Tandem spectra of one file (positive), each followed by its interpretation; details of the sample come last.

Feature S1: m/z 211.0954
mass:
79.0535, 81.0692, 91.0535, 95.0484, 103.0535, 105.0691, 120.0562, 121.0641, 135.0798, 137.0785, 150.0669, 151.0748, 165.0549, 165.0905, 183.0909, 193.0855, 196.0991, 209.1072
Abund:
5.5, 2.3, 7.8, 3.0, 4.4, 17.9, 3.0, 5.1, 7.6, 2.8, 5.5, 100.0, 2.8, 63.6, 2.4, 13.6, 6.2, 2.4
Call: Ion C11H15O4+, likely [M+H]+ of C11H14O4; structure open. Class: Phenylpropanoic acids. (p = 0.94). RT = 12.4 min.
Peaks:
  165.0905: C10H13O2+ (loss of CH2O2)
  151.0748: C9H11O2+ (loss of C2H4O2)
  135.0798: C9H11O+ (loss of C2H4O3)
  121.0641: C8H9O+ (loss of C3H6O3)
  105.0691: C8H9+ (loss of C3H6O4)
  103.0535: C8H7+ (loss of C3H8O4)
  91.0535: C7H7+ (loss of C4H8O4)
  79.0535: C6H7+ (loss of C5H8O4)
Candidates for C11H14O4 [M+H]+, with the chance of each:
  0.38 3-(3,5-dimethoxyphenyl)propanoic acid, COc1cc(CCC(=O)O)cc(OC)c1
  0.62 something else

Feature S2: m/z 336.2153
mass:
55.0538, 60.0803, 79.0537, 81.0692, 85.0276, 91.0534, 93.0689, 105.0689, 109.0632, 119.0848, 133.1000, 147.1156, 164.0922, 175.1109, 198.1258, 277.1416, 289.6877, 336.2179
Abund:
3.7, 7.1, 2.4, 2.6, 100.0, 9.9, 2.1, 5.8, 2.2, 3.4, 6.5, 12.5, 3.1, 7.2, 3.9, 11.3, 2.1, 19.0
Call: Composition C19H30NO4+; not identified further. Class: Fatty Acyls. (p = 1.00). RT = 12.3 min.
Peaks:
  336.2179: C19H30NO4+ (precursor)
  277.1416: C16H21O4+ (loss of C3H9N)
  175.1109: C12H15O+ (loss of C7H15NO3)
  147.1156: C11H15+ (loss of C8H15NO4)
  133.1000: C10H13+
  105.0689: C8H9+
  91.0534: C7H7+
  85.0276: C4H5O2+
  60.0803: C3H10N+

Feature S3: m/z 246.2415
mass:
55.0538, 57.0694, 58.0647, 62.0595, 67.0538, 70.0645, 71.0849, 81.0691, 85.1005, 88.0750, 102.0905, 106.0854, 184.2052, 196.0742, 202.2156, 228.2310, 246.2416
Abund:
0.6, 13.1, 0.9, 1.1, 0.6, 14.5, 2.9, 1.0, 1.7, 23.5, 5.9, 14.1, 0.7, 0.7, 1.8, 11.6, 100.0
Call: Composition C14H32NO2+; not identified further. (p = 1.00). RT = 12.3 min.
Peaks:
  246.2416: C14H32NO2+ (precursor)
  228.2310: C14H30NO+ (loss of H2O)
  202.2156: C12H28NO+ (loss of C2H4O)
  85.1005: C6H13+ (loss of C8H19NO2)
  81.0691: C6H9+ (loss of C8H23NO2)
  71.0849: C5H11+ (loss of C9H21NO2)
  57.0694: C4H9+ (loss of C10H23NO2)

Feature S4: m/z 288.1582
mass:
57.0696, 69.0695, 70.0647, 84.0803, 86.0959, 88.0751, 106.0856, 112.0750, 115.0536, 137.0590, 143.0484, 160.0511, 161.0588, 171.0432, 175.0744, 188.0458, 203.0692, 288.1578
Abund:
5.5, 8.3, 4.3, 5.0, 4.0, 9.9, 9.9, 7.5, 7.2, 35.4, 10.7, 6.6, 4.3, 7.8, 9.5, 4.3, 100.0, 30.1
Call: Composition C17H22NO3+; not identified further. Class: Phenols. (p = 1.00). RT = 12.4 min.
Peaks:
  288.1578: C17H22NO3+ (precursor)
  203.0692: C12H11O3+ (loss of C5H11N)
  175.0744: C11H11O2+ (loss of C6H11NO)
  171.0432: C11H7O2+ (loss of C6H15NO)
  161.0588: C10H9O2+ (loss of C7H13NO)
  143.0484: C10H7O+ (loss of C7H15NO2)
  137.0590: C8H9O2+ (loss of C9H13NO)
  115.0536: C9H7+ (loss of C8H15NO3)
  112.0750: C6H10NO+ (loss of C11H12O2)
  106.0856: C4H12NO2+ (loss of C13H10O)
  88.0751: C4H10NO+
  86.0959: C5H12N+
  84.0803: C5H10N+
  70.0647: C4H8N+
  69.0695: C5H9+
  57.0696: C4H9+

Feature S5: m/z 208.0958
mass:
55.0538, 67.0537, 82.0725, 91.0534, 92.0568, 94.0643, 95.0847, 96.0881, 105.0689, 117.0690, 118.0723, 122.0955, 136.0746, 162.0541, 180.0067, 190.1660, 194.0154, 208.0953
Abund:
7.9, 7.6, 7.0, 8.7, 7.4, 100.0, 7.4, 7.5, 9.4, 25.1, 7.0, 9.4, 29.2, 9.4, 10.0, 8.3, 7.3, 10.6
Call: Composition C11H14NO3+; not identified further. Class: Benzene and substituted derivatives. (p = 1.00). RT = 12.4 min.
Peaks:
  208.0953: C11H14NO3+ (precursor)
  162.0541: C9H8NO2+ (loss of C2H6O)
  136.0746: C8H10NO+ (loss of C3H4O2)
  122.0955: C8H12N+ (loss of C3H2O3)
  117.0690: C9H9+ (loss of C2H5NO3)
  105.0689: C8H9+ (loss of C3H5NO3)
  95.0847: C7H11+ (loss of C4H3NO3)
  94.0643: C6H8N+ (loss of C5H6O3)
  91.0534: C7H7+ (loss of C4H7NO3)
  67.0537: C5H7+ (loss of C6H7NO3)
  55.0538: C4H7+ (loss of C7H7NO3)

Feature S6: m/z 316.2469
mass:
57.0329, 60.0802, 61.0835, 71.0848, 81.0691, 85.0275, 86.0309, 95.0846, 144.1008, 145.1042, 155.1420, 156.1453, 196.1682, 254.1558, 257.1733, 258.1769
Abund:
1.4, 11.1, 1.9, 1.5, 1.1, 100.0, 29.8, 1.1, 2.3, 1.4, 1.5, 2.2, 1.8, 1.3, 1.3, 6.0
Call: CAR 10:0, C17H33NO4, [M+H]+ (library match). Belongs to acylcarnitine. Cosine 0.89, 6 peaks. RT = 12.3 min.
Peaks:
  144.1008: C7H14NO2+ (loss of C10H20O2)
  85.0275: C4H5O2+
  71.0848: C5H11+
  60.0802: C3H10N+
  57.0329: C3H5O+

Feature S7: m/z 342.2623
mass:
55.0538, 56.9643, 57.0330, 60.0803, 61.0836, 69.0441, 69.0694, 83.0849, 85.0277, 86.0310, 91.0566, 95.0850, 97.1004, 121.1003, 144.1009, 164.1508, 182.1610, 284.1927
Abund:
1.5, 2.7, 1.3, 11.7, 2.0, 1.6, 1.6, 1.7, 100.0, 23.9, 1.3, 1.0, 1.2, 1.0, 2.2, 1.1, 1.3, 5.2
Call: Composition C19H36NO4+; not identified further. Class: Fatty Acyls. (p = 1.00). RT = 12.4 min.
Peaks:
  85.0277: C4H5O2+
  60.0803: C3H10N+

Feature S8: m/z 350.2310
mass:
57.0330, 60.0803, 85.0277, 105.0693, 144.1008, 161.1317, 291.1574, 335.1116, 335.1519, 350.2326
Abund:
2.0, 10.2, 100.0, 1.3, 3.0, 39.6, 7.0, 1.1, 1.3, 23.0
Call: Composition C20H32NO4+; not identified further. Class: Fatty Acyls. (p = 1.00). RT = 12.3 min.
Peaks:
  350.2326: C20H32NO4+ (precursor)
  291.1574: C17H23O4+ (loss of C3H9N)
  161.1317: C12H17+ (loss of C8H15NO4)
  85.0277: C4H5O2+
  60.0803: C3H10N+

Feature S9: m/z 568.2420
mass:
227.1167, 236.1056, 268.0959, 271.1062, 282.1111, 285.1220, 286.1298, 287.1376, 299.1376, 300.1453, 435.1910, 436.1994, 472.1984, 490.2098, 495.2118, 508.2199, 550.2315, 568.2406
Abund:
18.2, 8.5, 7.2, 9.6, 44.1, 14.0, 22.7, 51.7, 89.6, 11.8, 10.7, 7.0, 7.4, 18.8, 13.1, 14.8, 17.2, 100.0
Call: Ion C33H34N3O6+, likely [M+H]+ of C33H33N3O6; structure open. Class: Tetrapyrroles and derivatives. (p = 0.90). RT = 12.3 min.
Peaks:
  568.2406: C33H34N3O6+ (precursor)
  508.2199: C31H30N3O4+ (loss of C2H4O2)
  495.2118: C32H31O5+ (loss of CH3N3O)
  490.2098: C31H28N3O3+ (loss of C2H6O3)
  472.1984: C31H26N3O2+ (loss of C2H8O4)
  436.1994: C28H26N3O2+ (loss of C5H8O4)
  300.1453: C17H20N2O3+•
  299.1376: C17H19N2O3+
  287.1376: C16H19N2O3+
  286.1298: C16H18N2O3+•
  285.1220: C16H17N2O3+
  282.1111: C17H16NO3+
  271.1062: C15H15N2O3+
  236.1056: C16H14NO+
  227.1167: C14H15N2O+

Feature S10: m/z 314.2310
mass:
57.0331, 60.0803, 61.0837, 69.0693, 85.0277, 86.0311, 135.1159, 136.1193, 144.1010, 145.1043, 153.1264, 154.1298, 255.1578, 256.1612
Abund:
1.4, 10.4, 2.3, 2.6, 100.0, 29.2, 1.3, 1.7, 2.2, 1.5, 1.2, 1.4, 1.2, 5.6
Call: CAR 10:1, C17H31NO4, [M+H]+; acylcarnitine by its class-specific fragments. RT = 12.3 min.
Peaks:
  85.0277: C4H5O2+
  60.0803: C3H10N+

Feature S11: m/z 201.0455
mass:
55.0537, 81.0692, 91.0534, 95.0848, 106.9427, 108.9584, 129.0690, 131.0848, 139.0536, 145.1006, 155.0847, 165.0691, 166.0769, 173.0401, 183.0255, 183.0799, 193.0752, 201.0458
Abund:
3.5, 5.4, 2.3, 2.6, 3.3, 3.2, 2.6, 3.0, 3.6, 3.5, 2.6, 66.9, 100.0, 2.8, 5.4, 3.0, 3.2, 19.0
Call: Composition C13H10Cl+; not identified further. Class: Benzene and substituted derivatives. May be an in-source fragment. (p = 0.97). RT = 12.3 min.
Peaks:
  201.0458: C13H10Cl+ (precursor)
  166.0769: C13H10+•
  165.0691: C13H9+ (loss of HCl)

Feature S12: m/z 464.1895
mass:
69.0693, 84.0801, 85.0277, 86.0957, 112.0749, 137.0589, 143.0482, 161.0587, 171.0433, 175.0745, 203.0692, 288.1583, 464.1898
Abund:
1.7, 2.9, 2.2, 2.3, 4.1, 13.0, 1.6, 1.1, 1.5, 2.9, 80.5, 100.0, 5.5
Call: Composition C23H30NO9+; not identified further. Class: Organooxygen compounds. (p = 1.00). RT = 12.3 min.
Peaks:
  464.1898: C23H30NO9+ (precursor)
  288.1583: C17H22NO3+ (loss of C6H8O6)
  203.0692: C12H11O3+
  137.0589: C8H9O2+
  112.0749: C6H10NO+

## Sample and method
Organism or sample type: Homo sapiens
MS platform: Orbitrap Fusion Lumos
Study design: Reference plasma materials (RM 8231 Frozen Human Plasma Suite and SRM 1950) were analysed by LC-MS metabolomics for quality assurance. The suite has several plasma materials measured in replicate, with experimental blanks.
Run details: method: C18 HSS T3, positive mode; group: suite 2 material A; extract: cold ethanol protein precipitation; material: plasma (NIST RM 8231 suite)
Data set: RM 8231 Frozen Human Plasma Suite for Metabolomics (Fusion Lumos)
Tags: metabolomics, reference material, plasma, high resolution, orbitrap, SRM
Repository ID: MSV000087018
